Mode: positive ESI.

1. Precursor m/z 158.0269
#1 mz 141.000, i 789, assignment C6H5O2S+
#2 mz 125.003, i 435
#3 mz 106.992, i 180
#4 mz 105.045, i 288
#5 mz 97.008, i 108
#6 mz 95.050, i 999, assignment C6H7O+
#7 mz 77.039, i 90, assignment C6H5+
#8 mz 53.039, i 110, assignment C4H5+
Which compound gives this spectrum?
The ion is C6H8NO2S+. Likely class: Benzene and substituted derivatives. Eluted at 27 s.

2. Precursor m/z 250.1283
#1 mz 250.129, i 999, assignment precursor
#2 mz 232.118, i 704, assignment C10H18NO5+
#3 mz 226.954, i 142
#4 mz 226.923, i 177
#5 mz 218.102, i 340, assignment C9H16NO5+
#6 mz 200.092, i 183, assignment C9H14NO4+
#7 mz 182.081, i 150, assignment C9H12NO3+
#8 mz 158.081, i 145, assignment C7H12NO3+
#9 mz 126.055, i 131, assignment C6H8NO2+
#10 mz 74.061, i 183, assignment C3H8NO+
Identity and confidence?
C10H20NO6+; most likely C10H19NO6 as [M+H]+. No structure assigned. Eluted at 46 s.
Structure candidates for C10H19NO6 [M+H]+, most likely first: 0.06 COC1OC(CO)C(O)C(OC)C1NC(C)=O | 0.04 CCC(=O)NC1C(OC)OC(CO)C(O)C1O | 0.90 other

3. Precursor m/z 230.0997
#1 mz 230.101, i 999, assignment precursor
#2 mz 212.091, i 85
#3 mz 170.092, i 86
#4 mz 168.065, i 153
#5 mz 129.102, i 83
#6 mz 108.045, i 197, assignment C6H6NO+
#7 mz 100.076, i 98, assignment C5H10NO+
#8 mz 86.097, i 89, assignment C5H12N+
#9 mz 84.081, i 78, assignment C5H10N+
#10 mz 70.066, i 80, assignment C4H8N+
What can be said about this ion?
The ion is C8H17NNaO5+. This ion alone may not settle the call. Eluted at 42 s.

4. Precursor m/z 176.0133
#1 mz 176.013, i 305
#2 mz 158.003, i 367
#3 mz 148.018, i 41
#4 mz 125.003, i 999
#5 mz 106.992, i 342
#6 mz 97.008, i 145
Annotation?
Not annotated. Eluted at 33 s.

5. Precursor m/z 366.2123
#1 mz 366.209, i 508, assignment precursor
#2 mz 204.087, i 175, assignment C8H14NO5+
#3 mz 188.128, i 336, assignment C9H18NO3+
#4 mz 174.112, i 999, assignment C8H16NO3+
#5 mz 138.055, i 199, assignment C7H8NO2+
#6 mz 132.102, i 141, assignment C6H14NO2+
#7 mz 126.055, i 176, assignment C6H8NO2+
#8 mz 88.076, i 231, assignment C4H10NO+
#9 mz 84.045, i 150, assignment C4H6NO+
#10 mz 74.061, i 151, assignment C3H8NO+
Which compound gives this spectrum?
C16H32NO8+; most likely C16H31NO8 as [M+H]+. No structure assigned. Likely class: Organooxygen compounds. Eluted at 56 s.

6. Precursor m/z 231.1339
#1 mz 231.134, i 750, assignment precursor
#2 mz 213.123, i 54, assignment C10H17N2O3+
#3 mz 158.027, i 49
#4 mz 146.081, i 999, assignment C6H12NO3+
#5 mz 115.039, i 99, assignment C5H7O3+
#6 mz 87.045, i 46, assignment C4H7O2+
#7 mz 86.061, i 47, assignment C4H8NO+
#8 mz 72.081, i 511, assignment C4H10N+
#9 mz 70.066, i 47, assignment C4H8N+
#10 mz 58.066, i 910, assignment C3H8N+
Best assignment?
The ion is C10H19N2O4+. Eluted at 44 s.

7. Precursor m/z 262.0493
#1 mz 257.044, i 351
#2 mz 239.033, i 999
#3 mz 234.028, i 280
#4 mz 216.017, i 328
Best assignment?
Not annotated. Eluted at 33 s.

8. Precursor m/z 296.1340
#1 mz 296.134, i 999, assignment precursor
#2 mz 278.123, i 225, assignment C11H20NO7+
#3 mz 272.983, i 54
#4 mz 264.108, i 108, assignment C10H18NO7+
#5 mz 260.113, i 43, assignment C11H18NO6+
#6 mz 246.097, i 48, assignment C10H16NO6+
#7 mz 231.995, i 45
#8 mz 216.854, i 41
#9 mz 116.071, i 72, assignment C5H10NO2+
#10 mz 74.061, i 37, assignment C3H8NO+
Annotation?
C11H22NO8+; most likely C11H21NO8 as [M+H]+. No structure assigned. Eluted at 48 s.

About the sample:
Source given for the study: environmental samples
Extract: PPL solid-phase extraction
Material: algae extract 5% in marine DOM
Method: laboratory 8
Title: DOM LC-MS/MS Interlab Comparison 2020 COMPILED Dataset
